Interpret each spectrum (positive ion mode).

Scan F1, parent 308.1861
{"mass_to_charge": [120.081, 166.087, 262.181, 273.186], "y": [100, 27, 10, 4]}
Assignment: Level 3: related to the [M+H]+ ion of 3-hydroxytetradecanoyl phenylalanine, CCCCCCCCCCCC(O)CC(=O)NC(Cc1ccccc1)C(=O)O, with -C6H12 (-84.0939 Da). Likely C17H25NO4, observed as [M+H]+. Suggests C6H12 fewer (shorter chain). The scaffold is a hypothesis. Retention 8.9 min.
Fragment ions: 262.181 C16H24NO2+ (loss of CH2O2) | 166.087 C9H12NO2+ | 120.081 C8H10N+

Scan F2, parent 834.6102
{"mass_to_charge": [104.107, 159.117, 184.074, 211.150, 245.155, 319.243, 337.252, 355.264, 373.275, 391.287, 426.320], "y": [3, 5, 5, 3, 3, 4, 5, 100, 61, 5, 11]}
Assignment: Ion formula C48H84NO10+; adduct and structure open. Confidence 0.95. Retention 8.8 min.
Fragment ions: 373.275 C24H37O3+ | 355.264 C24H35O2+ | 159.117 C12H15+

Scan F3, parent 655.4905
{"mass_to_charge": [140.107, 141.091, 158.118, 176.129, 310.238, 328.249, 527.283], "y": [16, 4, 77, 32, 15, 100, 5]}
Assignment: Ion formula C36H67N2O8+; adduct and structure open. Confidence 0.99. Retention 8.9 min.
Fragment ions: 328.249 C18H34NO4+ | 310.238 C18H32NO3+ | 176.129 C8H18NO3+ | 158.118 C8H16NO2+ | 140.107 C8H14NO+

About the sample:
Source given for the study: environmental samples
Mass spectrometer: Q Exactive
Preparation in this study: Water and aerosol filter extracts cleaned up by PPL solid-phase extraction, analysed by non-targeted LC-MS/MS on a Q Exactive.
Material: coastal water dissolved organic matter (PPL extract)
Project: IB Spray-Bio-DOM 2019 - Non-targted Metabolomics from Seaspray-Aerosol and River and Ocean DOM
